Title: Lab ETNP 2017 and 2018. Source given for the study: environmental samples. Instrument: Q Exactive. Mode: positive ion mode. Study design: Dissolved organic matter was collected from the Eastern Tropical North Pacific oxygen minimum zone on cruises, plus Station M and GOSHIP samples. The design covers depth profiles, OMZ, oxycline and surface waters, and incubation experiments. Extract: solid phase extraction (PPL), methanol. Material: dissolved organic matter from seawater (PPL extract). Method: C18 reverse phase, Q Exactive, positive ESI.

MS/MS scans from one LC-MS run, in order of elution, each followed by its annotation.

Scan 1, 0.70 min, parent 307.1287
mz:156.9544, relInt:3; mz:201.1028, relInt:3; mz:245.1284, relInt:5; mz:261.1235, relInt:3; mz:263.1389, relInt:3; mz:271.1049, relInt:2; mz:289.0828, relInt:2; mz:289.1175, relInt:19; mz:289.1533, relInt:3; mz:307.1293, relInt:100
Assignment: The ion is C15H19N2O5+. Estimated probability 1.00.
Peak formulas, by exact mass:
307.1293 = C15H19N2O5+ (precursor)
289.1175 = C15H17N2O4+ loss of H2O
263.1389 = C14H19N2O3+ loss of CO2
261.1235 = C14H17N2O3+ loss of CH2O2
245.1284 = C14H17N2O2+ loss of CH2O3
201.1028 = C12H13N2O+

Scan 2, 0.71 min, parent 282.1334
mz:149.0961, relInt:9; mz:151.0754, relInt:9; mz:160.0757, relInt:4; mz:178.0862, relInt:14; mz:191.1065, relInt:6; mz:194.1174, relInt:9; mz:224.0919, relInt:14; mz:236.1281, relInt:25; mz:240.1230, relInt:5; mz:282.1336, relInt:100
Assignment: C14H20NO5+; most likely C14H19NO5 as [M+H]+. No structure assigned. Estimated probability 0.96.
Ranked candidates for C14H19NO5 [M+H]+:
CC(=O)C=CC=C(C)C1CNC(C(=O)O)C1CC(=O)O (in silico) (22%)
not listed (78%)
Peak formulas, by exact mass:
282.1336 = C14H20NO5+ (precursor)
240.1230 = C12H18NO4+ loss of C2H2O
236.1281 = C13H18NO3+ loss of CH2O2
224.0919 = C11H14NO4+ loss of C3H6O
194.1174 = C11H16NO2+ loss of C3H4O3
191.1065 = C12H15O2+ loss of C2H5NO3
178.0862 = C10H12NO2+
160.0757 = C10H10NO+
151.0754 = C9H11O2+
149.0961 = C10H13O+

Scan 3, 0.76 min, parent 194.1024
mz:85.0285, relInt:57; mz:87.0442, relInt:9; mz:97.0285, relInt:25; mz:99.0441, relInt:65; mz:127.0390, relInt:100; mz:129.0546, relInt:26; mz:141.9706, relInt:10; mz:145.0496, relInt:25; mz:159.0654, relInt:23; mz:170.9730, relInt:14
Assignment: C7H16NO5+; most likely C7H12O5 as [M+NH4]+. No structure assigned. Estimated probability 0.97.
Peak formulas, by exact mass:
159.0654 = C7H11O4+ loss of H2O + NH3
145.0496 = C6H9O4+ loss of CH7NO
129.0546 = C6H9O3+ loss of CH7NO2
127.0390 = C6H7O3+ loss of CH9NO2
99.0441 = C5H7O2+ loss of C2H9NO3
97.0285 = C5H5O2+ loss of C2H11NO3
87.0442 = C4H7O2+
85.0285 = C4H5O2+

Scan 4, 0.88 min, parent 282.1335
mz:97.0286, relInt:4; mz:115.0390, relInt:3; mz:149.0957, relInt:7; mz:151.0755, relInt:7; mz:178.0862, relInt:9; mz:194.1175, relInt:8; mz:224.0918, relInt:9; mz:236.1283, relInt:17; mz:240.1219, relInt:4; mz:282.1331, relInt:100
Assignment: C14H20NO5+; most likely C14H19NO5 as [M+H]+. No structure assigned. Estimated probability 0.91.
Peak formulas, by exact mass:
282.1331 = C14H20NO5+ (precursor)
236.1283 = C13H18NO3+ loss of CH2O2
224.0918 = C11H14NO4+ loss of C3H6O
194.1175 = C11H16NO2+ loss of C3H4O3
178.0862 = C10H12NO2+
151.0755 = C9H11O2+
149.0957 = C10H13O+
115.0390 = C5H7O3+
97.0286 = C5H5O2+

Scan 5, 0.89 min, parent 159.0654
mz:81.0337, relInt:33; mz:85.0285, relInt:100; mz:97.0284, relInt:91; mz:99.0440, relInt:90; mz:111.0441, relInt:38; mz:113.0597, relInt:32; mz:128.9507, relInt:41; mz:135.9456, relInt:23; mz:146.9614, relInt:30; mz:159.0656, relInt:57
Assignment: The ion is C7H11O4+. Possibly formed in the source. Estimated probability 1.00.
Peak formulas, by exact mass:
159.0656 = C7H11O4+ (precursor)
113.0597 = C6H9O2+ loss of CH2O2
111.0441 = C6H7O2+ loss of CH4O2
99.0440 = C5H7O2+ loss of C2H4O2
97.0284 = C5H5O2+ loss of C2H6O2
85.0285 = C4H5O2+ loss of C3H6O2
81.0337 = C5H5O+ loss of C2H6O3

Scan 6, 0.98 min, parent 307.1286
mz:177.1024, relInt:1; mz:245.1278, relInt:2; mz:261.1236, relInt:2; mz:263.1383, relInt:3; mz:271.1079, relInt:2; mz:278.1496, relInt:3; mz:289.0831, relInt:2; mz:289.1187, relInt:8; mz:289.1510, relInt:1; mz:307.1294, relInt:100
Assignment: The ion is C15H19N2O5+. Estimated probability 0.99.
Peak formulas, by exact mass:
307.1294 = C15H19N2O5+ (precursor)
289.1187 = C15H17N2O4+ loss of H2O
271.1079 = C15H15N2O3+ loss of 2 H2O
263.1383 = C14H19N2O3+ loss of CO2
261.1236 = C14H17N2O3+ loss of CH2O2
245.1278 = C14H17N2O2+ loss of CH2O3
177.1024 = C10H13N2O+

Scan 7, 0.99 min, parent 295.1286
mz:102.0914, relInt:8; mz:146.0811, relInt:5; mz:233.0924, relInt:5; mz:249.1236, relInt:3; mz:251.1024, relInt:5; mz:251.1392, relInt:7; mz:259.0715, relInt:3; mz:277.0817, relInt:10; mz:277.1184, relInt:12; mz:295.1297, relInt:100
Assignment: The ion is C14H19N2O5+. Estimated probability 1.00.
Peak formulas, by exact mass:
295.1297 = C14H19N2O5+ (precursor)
277.1184 = C14H17N2O4+ loss of H2O
251.1392 = C13H19N2O3+ loss of CO2
251.1024 = C12H15N2O4+ loss of C2H4O
249.1236 = C13H17N2O3+ loss of CH2O2
233.0924 = C12H13N2O3+ loss of C2H6O2
146.0811 = C6H12NO3+
102.0914 = C5H12NO+

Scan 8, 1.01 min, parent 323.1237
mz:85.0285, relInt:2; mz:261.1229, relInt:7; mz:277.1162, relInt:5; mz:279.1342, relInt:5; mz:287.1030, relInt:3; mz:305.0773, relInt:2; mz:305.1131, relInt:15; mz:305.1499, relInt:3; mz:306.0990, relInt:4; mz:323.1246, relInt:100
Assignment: The ion is C15H19N2O6+. Estimated probability 1.00.
Peak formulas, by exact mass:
323.1246 = C15H19N2O6+ (precursor)
305.1131 = C15H17N2O5+ loss of H2O
287.1030 = C15H15N2O4+ loss of 2 H2O
279.1342 = C14H19N2O4+ loss of CO2
261.1229 = C14H17N2O3+ loss of CH2O3
85.0285 = C4H5O2+

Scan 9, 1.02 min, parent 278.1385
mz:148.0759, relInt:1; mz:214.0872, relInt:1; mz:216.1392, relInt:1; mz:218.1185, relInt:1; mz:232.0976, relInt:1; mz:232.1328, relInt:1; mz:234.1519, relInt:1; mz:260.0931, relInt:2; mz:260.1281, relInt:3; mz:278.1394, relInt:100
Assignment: The ion is C15H20NO4+. Estimated probability 1.00.
Peak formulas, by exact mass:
278.1394 = C15H20NO4+ (precursor)
260.1281 = C15H18NO3+ loss of H2O
232.1328 = C14H18NO2+ loss of CH2O2
232.0976 = C13H14NO3+ loss of C2H6O
218.1185 = C13H16NO2+ loss of C2H4O2
216.1392 = C14H18NO+ loss of CH2O3
214.0872 = C13H12NO2+ loss of C2H8O2
148.0759 = C9H10NO+

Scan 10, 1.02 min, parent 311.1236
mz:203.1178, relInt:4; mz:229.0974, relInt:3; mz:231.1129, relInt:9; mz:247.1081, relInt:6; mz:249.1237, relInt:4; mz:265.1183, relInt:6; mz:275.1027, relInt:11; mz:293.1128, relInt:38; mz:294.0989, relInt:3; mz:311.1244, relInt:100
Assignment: C14H19N2O6+; most likely C14H18N2O6 as [M+H]+. No structure assigned. Estimated probability 0.91.
Ranked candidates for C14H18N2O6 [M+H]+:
O=C(O)CCCNC1=CC(=O)C(NCCCC(=O)O)=CC1=O (14%)
O=C(O)CCCCNC=CC1=CC(C(=O)O)=NC(C(=O)O)C1 (in silico) (6%)
not listed (80%)
Peak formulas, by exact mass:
311.1244 = C14H19N2O6+ (precursor)
293.1128 = C14H17N2O5+ loss of H2O
275.1027 = C14H15N2O4+ loss of 2 H2O
265.1183 = C13H17N2O4+ loss of CH2O2
249.1237 = C13H17N2O3+ loss of CH2O3
247.1081 = C13H15N2O3+ loss of CH2O2 + H2O
231.1129 = C13H15N2O2+ loss of CH4O4
229.0974 = C13H13N2O2+ loss of CH6O4
203.1178 = C12H15N2O+

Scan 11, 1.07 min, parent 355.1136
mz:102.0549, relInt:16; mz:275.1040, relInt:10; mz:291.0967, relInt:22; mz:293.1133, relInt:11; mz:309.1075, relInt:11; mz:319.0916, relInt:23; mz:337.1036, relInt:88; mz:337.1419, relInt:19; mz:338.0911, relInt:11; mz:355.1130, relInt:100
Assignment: C15H19N2O8+; most likely C15H18N2O8 as [M+H]+. No structure assigned. Estimated probability 0.84.
Ranked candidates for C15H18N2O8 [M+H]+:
O=C(O)CCCC(NC=CC1=CC(C(=O)O)=NC(C(=O)O)C1)C(=O)O (in silico) (8%)
Nc1c(CC(=O)O)c(N)c(CC(=O)O)c(CC(=O)O)c1CCC(=O)O (4%)
Nc1c(CCC(=O)O)c(CC(=O)O)c(N)c(CC(=O)O)c1CC(=O)O (3%)
not listed (85%)
Peak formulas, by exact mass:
355.1130 = C15H19N2O8+ (precursor)
337.1036 = C15H17N2O7+ loss of H2O
319.0916 = C15H15N2O6+ loss of 2 H2O
309.1075 = C14H17N2O6+ loss of CH2O2
293.1133 = C14H17N2O5+ loss of CH2O3
291.0967 = C14H15N2O5+ loss of CH2O2 + H2O
102.0549 = C4H8NO2+

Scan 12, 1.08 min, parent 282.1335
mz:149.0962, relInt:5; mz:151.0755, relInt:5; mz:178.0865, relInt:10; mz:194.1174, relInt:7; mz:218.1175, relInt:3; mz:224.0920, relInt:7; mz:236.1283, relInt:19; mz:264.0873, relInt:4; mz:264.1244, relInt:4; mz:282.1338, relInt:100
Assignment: C14H20NO5+; most likely C14H19NO5 as [M+H]+. No structure assigned. Estimated probability 0.93.
Ranked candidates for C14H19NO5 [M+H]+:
CC(=O)C=CC=C(C)C1CNC(C(=O)O)C1CC(=O)O (in silico) (22%)
not listed (78%)
Peak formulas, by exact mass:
282.1338 = C14H20NO5+ (precursor)
236.1283 = C13H18NO3+ loss of CH2O2
224.0920 = C11H14NO4+ loss of C3H6O
218.1175 = C13H16NO2+ loss of CH2O2 + H2O
194.1174 = C11H16NO2+ loss of C3H4O3
178.0865 = C10H12NO2+
151.0755 = C9H11O2+
149.0962 = C10H13O+

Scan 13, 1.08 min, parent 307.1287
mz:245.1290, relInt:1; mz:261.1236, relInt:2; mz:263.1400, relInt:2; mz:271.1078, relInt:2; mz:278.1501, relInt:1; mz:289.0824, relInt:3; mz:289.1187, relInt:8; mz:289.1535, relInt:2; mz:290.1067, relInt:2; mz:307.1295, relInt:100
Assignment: The ion is C15H19N2O5+. Estimated probability 0.99.
Peak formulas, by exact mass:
307.1295 = C15H19N2O5+ (precursor)
289.1187 = C15H17N2O4+ loss of H2O
271.1078 = C15H15N2O3+ loss of 2 H2O
263.1400 = C14H19N2O3+ loss of CO2
261.1236 = C14H17N2O3+ loss of CH2O2
245.1290 = C14H17N2O2+ loss of CH2O3

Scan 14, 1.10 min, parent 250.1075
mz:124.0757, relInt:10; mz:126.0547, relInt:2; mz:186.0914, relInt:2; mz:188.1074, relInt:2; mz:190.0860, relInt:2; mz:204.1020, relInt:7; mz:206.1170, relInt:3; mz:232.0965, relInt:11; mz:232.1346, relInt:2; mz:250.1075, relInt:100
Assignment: The ion is C13H16NO4+. Estimated probability 0.99.
Peak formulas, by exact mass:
250.1075 = C13H16NO4+ (precursor)
232.0965 = C13H14NO3+ loss of H2O
206.1170 = C12H16NO2+ loss of CO2
204.1020 = C12H14NO2+ loss of CH2O2
190.0860 = C11H12NO2+ loss of C2H4O2
188.1074 = C12H14NO+ loss of CH2O3
186.0914 = C12H12NO+ loss of CH2O2 + H2O
126.0547 = C6H8NO2+
124.0757 = C7H10NO+

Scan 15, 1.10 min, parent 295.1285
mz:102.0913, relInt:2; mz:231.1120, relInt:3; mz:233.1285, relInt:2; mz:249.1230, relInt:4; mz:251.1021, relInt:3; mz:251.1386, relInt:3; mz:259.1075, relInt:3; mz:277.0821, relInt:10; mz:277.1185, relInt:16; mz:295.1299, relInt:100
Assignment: The ion is C14H19N2O5+. Estimated probability 1.00.
Peak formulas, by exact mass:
295.1299 = C14H19N2O5+ (precursor)
277.1185 = C14H17N2O4+ loss of H2O
259.1075 = C14H15N2O3+ loss of 2 H2O
251.1386 = C13H19N2O3+ loss of CO2
251.1021 = C12H15N2O4+ loss of C2H4O
249.1230 = C13H17N2O3+ loss of CH2O2
233.1285 = C13H17N2O2+ loss of CH2O3
231.1120 = C13H15N2O2+ loss of CH2O2 + H2O
102.0913 = C5H12NO+

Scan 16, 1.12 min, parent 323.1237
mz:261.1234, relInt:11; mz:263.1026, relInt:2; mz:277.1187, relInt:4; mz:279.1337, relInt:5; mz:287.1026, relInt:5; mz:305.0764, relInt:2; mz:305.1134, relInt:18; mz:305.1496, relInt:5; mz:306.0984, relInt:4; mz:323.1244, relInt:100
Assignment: The ion is C15H19N2O6+. Estimated probability 1.00.
Peak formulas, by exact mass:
323.1244 = C15H19N2O6+ (precursor)
305.1134 = C15H17N2O5+ loss of H2O
287.1026 = C15H15N2O4+ loss of 2 H2O
279.1337 = C14H19N2O4+ loss of CO2
277.1187 = C14H17N2O4+ loss of CH2O2
263.1026 = C13H15N2O4+ loss of C2H4O2
261.1234 = C14H17N2O3+ loss of CH2O3

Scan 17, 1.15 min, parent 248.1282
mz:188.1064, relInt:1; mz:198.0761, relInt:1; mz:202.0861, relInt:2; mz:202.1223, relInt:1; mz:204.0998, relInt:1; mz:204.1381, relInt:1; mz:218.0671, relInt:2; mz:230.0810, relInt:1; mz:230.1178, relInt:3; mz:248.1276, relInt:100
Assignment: The ion is C14H18NO3+. Estimated probability 0.99.
Peak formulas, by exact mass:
248.1276 = C14H18NO3+ (precursor)
230.1178 = C14H16NO2+ loss of H2O
204.1381 = C13H18NO+ loss of CO2
202.1223 = C13H16NO+ loss of CH2O2
202.0861 = C12H12NO2+ loss of C2H6O
188.1064 = C12H14NO+ loss of C2H4O2

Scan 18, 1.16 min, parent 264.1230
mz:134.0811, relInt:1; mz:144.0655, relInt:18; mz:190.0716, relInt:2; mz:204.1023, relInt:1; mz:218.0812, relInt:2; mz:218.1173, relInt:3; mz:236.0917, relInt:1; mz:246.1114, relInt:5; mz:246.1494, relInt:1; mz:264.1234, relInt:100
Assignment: C14H18NO4+; most likely C14H17NO4 as [M+H]+. No structure assigned. Estimated probability 0.76.
Ranked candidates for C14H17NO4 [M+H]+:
2-morpholin-4-yl-4-oxo-4-phenylbutanoic acid, O=C(CC(C(=O)O)N1CCOCC1)c1ccccc1 (31%)
not listed (69%)
Peak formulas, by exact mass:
264.1234 = C14H18NO4+ (precursor)
236.0917 = C12H14NO4+ loss of C2H4
218.1173 = C13H16NO2+ loss of CH2O2
218.0812 = C12H12NO3+ loss of C2H6O
204.1023 = C12H14NO2+ loss of C2H4O2
144.0655 = C6H10NO3+
134.0811 = C5H12NO3+

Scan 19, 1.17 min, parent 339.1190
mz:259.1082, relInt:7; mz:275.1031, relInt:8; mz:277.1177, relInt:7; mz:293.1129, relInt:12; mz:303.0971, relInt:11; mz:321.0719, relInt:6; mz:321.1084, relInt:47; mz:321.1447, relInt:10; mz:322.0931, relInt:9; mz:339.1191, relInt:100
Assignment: C15H19N2O7+; most likely C15H18N2O7 as [M+H]+. No structure assigned. Estimated probability 0.85.
Peak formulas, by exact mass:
339.1191 = C15H19N2O7+ (precursor)
322.0931 = C15H16NO7+ loss of NH3
321.1084 = C15H17N2O6+ loss of H2O
303.0971 = C15H15N2O5+ loss of 2 H2O
293.1129 = C14H17N2O5+ loss of CH2O2
277.1177 = C14H17N2O4+ loss of CH2O3
275.1031 = C14H15N2O4+ loss of CH2O2 + H2O
259.1082 = C14H15N2O3+ loss of CH4O4

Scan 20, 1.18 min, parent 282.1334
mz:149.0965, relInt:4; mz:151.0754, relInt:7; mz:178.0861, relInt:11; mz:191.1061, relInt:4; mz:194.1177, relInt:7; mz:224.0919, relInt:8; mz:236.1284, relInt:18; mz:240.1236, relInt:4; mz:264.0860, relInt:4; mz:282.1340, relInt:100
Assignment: C14H20NO5+; most likely C14H19NO5 as [M+H]+. No structure assigned. Estimated probability 0.92.
Ranked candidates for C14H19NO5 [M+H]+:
CC(=O)C=CC=C(C)C1CNC(C(=O)O)C1CC(=O)O (in silico) (22%)
not listed (78%)
Peak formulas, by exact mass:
282.1340 = C14H20NO5+ (precursor)
240.1236 = C12H18NO4+ loss of C2H2O
236.1284 = C13H18NO3+ loss of CH2O2
224.0919 = C11H14NO4+ loss of C3H6O
194.1177 = C11H16NO2+ loss of C3H4O3
191.1061 = C12H15O2+ loss of C2H5NO3
178.0861 = C10H12NO2+
151.0754 = C9H11O2+
149.0965 = C10H13O+

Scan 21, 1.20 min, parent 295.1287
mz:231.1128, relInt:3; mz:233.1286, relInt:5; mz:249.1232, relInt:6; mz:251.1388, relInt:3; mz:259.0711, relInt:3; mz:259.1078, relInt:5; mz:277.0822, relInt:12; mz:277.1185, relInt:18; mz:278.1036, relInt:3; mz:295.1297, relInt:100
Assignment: The ion is C14H19N2O5+. Estimated probability 1.00.
Peak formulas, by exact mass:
295.1297 = C14H19N2O5+ (precursor)
277.1185 = C14H17N2O4+ loss of H2O
259.1078 = C14H15N2O3+ loss of 2 H2O
251.1388 = C13H19N2O3+ loss of CO2
249.1232 = C13H17N2O3+ loss of CH2O2
233.1286 = C13H17N2O2+ loss of CH2O3
231.1128 = C13H15N2O2+ loss of CH2O2 + H2O

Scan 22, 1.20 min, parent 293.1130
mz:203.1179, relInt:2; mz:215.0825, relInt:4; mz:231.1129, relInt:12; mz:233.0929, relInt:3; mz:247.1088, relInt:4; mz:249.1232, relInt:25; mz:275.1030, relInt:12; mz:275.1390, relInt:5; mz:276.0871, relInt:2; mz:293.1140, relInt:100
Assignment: The ion is C14H17N2O5+. Estimated probability 1.00.
Peak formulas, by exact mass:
293.1140 = C14H17N2O5+ (precursor)
276.0871 = C14H14NO5+ loss of NH3
275.1030 = C14H15N2O4+ loss of H2O
249.1232 = C13H17N2O3+ loss of CO2
233.0929 = C12H13N2O3+ loss of C2H4O2
231.1129 = C13H15N2O2+ loss of CH2O3
215.0825 = C12H11N2O2+ loss of C2H6O3
203.1179 = C12H15N2O+ loss of C2H2O4

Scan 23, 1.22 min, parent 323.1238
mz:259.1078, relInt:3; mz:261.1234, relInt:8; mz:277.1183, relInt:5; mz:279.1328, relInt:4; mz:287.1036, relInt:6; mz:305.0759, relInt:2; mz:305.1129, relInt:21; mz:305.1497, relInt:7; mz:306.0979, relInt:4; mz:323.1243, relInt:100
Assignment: The ion is C15H19N2O6+. Estimated probability 1.00.
Peak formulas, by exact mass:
323.1243 = C15H19N2O6+ (precursor)
306.0979 = C15H16NO6+ loss of NH3
305.1129 = C15H17N2O5+ loss of H2O
287.1036 = C15H15N2O4+ loss of 2 H2O
277.1183 = C14H17N2O4+ loss of CH2O2
261.1234 = C14H17N2O3+ loss of CH2O3
259.1078 = C14H15N2O3+ loss of CH2O2 + H2O

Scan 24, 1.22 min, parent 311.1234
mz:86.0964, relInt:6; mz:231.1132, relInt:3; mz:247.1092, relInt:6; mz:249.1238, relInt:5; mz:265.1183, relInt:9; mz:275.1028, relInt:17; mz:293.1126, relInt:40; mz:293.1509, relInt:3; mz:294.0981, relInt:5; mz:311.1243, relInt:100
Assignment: C14H19N2O6+; most likely C14H18N2O6 as [M+H]+. No structure assigned. Estimated probability 0.86.
Peak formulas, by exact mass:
311.1243 = C14H19N2O6+ (precursor)
294.0981 = C14H16NO6+ loss of NH3
293.1126 = C14H17N2O5+ loss of H2O
275.1028 = C14H15N2O4+ loss of 2 H2O
265.1183 = C13H17N2O4+ loss of CH2O2
249.1238 = C13H17N2O3+ loss of CH2O3
231.1132 = C13H15N2O2+ loss of CH4O4
86.0964 = C5H12N+

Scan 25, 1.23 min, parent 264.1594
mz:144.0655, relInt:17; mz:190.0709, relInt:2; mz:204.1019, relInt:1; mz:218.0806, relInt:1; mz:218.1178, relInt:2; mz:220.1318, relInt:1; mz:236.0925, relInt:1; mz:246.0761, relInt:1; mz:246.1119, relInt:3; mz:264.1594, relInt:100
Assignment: The ion is C15H22NO3+. Estimated probability 0.94.
Peak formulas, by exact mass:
264.1594 = C15H22NO3+ (precursor)
218.1178 = C13H16NO2+ loss of C2H6O
204.1019 = C12H14NO2+ loss of C3H8O
144.0655 = C6H10NO3+

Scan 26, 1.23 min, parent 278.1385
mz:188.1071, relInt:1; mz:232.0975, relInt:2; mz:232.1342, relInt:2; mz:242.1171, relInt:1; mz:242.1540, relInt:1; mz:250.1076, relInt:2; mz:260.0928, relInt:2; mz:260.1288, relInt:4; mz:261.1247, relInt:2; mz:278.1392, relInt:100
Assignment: The ion is C15H20NO4+. Estimated probability 1.00.
Peak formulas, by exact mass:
278.1392 = C15H20NO4+ (precursor)
260.1288 = C15H18NO3+ loss of H2O
250.1076 = C13H16NO4+ loss of C2H4
242.1171 = C15H16NO2+ loss of 2 H2O
232.1342 = C14H18NO2+ loss of CH2O2
232.0975 = C13H14NO3+ loss of C2H6O
188.1071 = C12H14NO+ loss of C3H6O3

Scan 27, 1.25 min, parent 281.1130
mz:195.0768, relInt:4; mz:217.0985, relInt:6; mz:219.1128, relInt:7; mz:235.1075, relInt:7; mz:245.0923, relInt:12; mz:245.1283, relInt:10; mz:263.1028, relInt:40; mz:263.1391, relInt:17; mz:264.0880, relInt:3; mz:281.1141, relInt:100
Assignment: The ion is C13H17N2O5+. Estimated probability 1.00.
Peak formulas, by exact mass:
281.1141 = C13H17N2O5+ (precursor)
263.1028 = C13H15N2O4+ loss of H2O
245.0923 = C13H13N2O3+ loss of 2 H2O
235.1075 = C12H15N2O3+ loss of CH2O2
219.1128 = C12H15N2O2+ loss of CH2O3
195.0768 = C9H11N2O3+ loss of C4H6O2

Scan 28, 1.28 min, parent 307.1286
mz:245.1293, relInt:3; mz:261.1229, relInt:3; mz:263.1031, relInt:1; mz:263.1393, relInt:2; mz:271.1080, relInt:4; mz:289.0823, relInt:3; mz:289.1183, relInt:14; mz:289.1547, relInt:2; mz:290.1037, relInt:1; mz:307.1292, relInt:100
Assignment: The ion is C15H19N2O5+. Estimated probability 0.96.
Peak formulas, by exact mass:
307.1292 = C15H19N2O5+ (precursor)
289.1183 = C15H17N2O4+ loss of H2O
271.1080 = C15H15N2O3+ loss of 2 H2O
263.1393 = C14H19N2O3+ loss of CO2
263.1031 = C13H15N2O4+ loss of C2H4O
261.1229 = C14H17N2O3+ loss of CH2O2
245.1293 = C14H17N2O2+ loss of CH2O3

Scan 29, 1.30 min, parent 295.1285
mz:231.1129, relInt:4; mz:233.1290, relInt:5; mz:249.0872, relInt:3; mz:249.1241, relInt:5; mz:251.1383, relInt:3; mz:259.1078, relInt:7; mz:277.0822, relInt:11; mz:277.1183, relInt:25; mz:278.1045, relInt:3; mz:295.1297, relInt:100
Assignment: The ion is C14H19N2O5+. Estimated probability 1.00.
Peak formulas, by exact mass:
295.1297 = C14H19N2O5+ (precursor)
277.1183 = C14H17N2O4+ loss of H2O
259.1078 = C14H15N2O3+ loss of 2 H2O
251.1383 = C13H19N2O3+ loss of CO2
249.1241 = C13H17N2O3+ loss of CH2O2
249.0872 = C12H13N2O4+ loss of C2H6O
233.1290 = C13H17N2O2+ loss of CH2O3
231.1129 = C13H15N2O2+ loss of CH2O2 + H2O

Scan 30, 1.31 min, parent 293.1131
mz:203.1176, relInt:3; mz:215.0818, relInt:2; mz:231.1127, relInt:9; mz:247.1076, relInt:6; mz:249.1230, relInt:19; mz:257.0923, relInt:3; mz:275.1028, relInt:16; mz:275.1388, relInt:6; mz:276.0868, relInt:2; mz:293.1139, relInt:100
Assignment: The ion is C14H17N2O5+. Estimated probability 1.00.
Peak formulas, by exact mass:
293.1139 = C14H17N2O5+ (precursor)
276.0868 = C14H14NO5+ loss of NH3
275.1028 = C14H15N2O4+ loss of H2O
257.0923 = C14H13N2O3+ loss of 2 H2O
249.1230 = C13H17N2O3+ loss of CO2
247.1076 = C13H15N2O3+ loss of CH2O2
231.1127 = C13H15N2O2+ loss of CH2O3
215.0818 = C12H11N2O2+ loss of C2H6O3
203.1176 = C12H15N2O+ loss of C2H2O4

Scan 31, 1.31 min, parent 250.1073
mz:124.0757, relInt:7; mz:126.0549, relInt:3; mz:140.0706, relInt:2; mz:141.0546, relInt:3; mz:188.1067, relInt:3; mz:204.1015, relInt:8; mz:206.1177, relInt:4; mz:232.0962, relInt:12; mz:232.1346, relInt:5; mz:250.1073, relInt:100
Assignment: The ion is C13H16NO4+. Estimated probability 0.99.
Peak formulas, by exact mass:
250.1073 = C13H16NO4+ (precursor)
232.0962 = C13H14NO3+ loss of H2O
206.1177 = C12H16NO2+ loss of CO2
204.1015 = C12H14NO2+ loss of CH2O2
188.1067 = C12H14NO+ loss of CH2O3
141.0546 = C7H9O3+
140.0706 = C7H10NO2+
126.0549 = C6H8NO2+
124.0757 = C7H10NO+

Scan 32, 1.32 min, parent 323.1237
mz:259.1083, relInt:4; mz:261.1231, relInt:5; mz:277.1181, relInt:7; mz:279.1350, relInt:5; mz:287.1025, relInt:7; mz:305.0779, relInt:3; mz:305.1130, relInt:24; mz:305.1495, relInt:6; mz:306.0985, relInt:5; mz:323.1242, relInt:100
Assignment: The ion is C15H19N2O6+. Estimated probability 0.99.
Peak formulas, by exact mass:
323.1242 = C15H19N2O6+ (precursor)
305.1130 = C15H17N2O5+ loss of H2O
287.1025 = C15H15N2O4+ loss of 2 H2O
279.1350 = C14H19N2O4+ loss of CO2
277.1181 = C14H17N2O4+ loss of CH2O2
261.1231 = C14H17N2O3+ loss of CH2O3
259.1083 = C14H15N2O3+ loss of CH2O2 + H2O

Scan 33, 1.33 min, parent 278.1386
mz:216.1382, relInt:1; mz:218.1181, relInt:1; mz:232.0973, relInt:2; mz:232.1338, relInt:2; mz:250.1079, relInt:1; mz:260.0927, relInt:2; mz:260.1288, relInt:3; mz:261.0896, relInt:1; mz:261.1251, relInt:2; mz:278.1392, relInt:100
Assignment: The ion is C15H20NO4+. Estimated probability 1.00.
Peak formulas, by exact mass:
278.1392 = C15H20NO4+ (precursor)
260.1288 = C15H18NO3+ loss of H2O
250.1079 = C13H16NO4+ loss of C2H4
232.1338 = C14H18NO2+ loss of CH2O2
232.0973 = C13H14NO3+ loss of C2H6O
218.1181 = C13H16NO2+ loss of C2H4O2
216.1382 = C14H18NO+ loss of CH2O3

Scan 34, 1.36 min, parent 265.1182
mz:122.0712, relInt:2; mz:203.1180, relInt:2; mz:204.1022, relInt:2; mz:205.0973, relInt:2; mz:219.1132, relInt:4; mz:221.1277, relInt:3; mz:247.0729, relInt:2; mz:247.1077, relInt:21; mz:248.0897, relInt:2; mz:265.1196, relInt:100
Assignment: The ion is C13H17N2O4+. Estimated probability 1.00.
Peak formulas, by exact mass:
265.1196 = C13H17N2O4+ (precursor)
247.1077 = C13H15N2O3+ loss of H2O
221.1277 = C12H17N2O2+ loss of CO2
219.1132 = C12H15N2O2+ loss of CH2O2
205.0973 = C11H13N2O2+ loss of C2H4O2
204.1022 = C12H14NO2+ loss of CH3NO2
203.1180 = C12H15N2O+ loss of CH2O3

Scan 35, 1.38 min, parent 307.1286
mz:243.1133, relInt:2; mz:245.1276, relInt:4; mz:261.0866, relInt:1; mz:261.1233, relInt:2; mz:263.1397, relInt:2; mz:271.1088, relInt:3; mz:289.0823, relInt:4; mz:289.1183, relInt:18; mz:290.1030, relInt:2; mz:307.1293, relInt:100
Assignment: The ion is C15H19N2O5+. Estimated probability 0.99.
Peak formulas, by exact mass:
307.1293 = C15H19N2O5+ (precursor)
290.1030 = C15H16NO5+ loss of NH3
289.1183 = C15H17N2O4+ loss of H2O
263.1397 = C14H19N2O3+ loss of CO2
261.1233 = C14H17N2O3+ loss of CH2O2
261.0866 = C13H13N2O4+ loss of C2H6O
245.1276 = C14H17N2O2+ loss of CH2O3
243.1133 = C14H15N2O2+ loss of CH2O2 + H2O

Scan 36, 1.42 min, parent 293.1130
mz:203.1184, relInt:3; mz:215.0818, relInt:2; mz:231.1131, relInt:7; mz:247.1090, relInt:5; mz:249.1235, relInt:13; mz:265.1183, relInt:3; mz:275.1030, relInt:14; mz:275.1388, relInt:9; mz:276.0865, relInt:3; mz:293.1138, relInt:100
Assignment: The ion is C14H17N2O5+. Estimated probability 1.00.
Peak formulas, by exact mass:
293.1138 = C14H17N2O5+ (precursor)
276.0865 = C14H14NO5+ loss of NH3
275.1030 = C14H15N2O4+ loss of H2O
265.1183 = C13H17N2O4+ loss of CO
249.1235 = C13H17N2O3+ loss of CO2
231.1131 = C13H15N2O2+ loss of CH2O3
215.0818 = C12H11N2O2+ loss of C2H6O3
203.1184 = C12H15N2O+ loss of C2H2O4

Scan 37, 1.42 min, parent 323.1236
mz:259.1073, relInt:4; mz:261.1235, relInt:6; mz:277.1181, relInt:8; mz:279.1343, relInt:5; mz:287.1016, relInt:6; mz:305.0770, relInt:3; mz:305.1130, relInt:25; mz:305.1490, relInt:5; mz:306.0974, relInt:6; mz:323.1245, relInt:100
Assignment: The ion is C15H19N2O6+. Estimated probability 0.99.
Peak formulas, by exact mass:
323.1245 = C15H19N2O6+ (precursor)
306.0974 = C15H16NO6+ loss of NH3
305.1130 = C15H17N2O5+ loss of H2O
287.1016 = C15H15N2O4+ loss of 2 H2O
279.1343 = C14H19N2O4+ loss of CO2
277.1181 = C14H17N2O4+ loss of CH2O2
261.1235 = C14H17N2O3+ loss of CH2O3
259.1073 = C14H15N2O3+ loss of CH2O2 + H2O

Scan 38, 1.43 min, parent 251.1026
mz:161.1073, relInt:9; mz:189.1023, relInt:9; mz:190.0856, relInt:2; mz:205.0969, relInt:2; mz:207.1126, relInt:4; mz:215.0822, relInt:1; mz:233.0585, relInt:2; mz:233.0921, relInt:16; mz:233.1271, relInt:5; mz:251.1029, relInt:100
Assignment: The ion is C12H15N2O4+. Estimated probability 1.00.
Peak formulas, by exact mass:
251.1029 = C12H15N2O4+ (precursor)
233.0921 = C12H13N2O3+ loss of H2O
215.0822 = C12H11N2O2+ loss of 2 H2O
207.1126 = C11H15N2O2+ loss of CO2
205.0969 = C11H13N2O2+ loss of CH2O2
190.0856 = C11H12NO2+ loss of CH3NO2
189.1023 = C11H13N2O+ loss of CH2O3
161.1073 = C10H13N2+ loss of C2H2O4
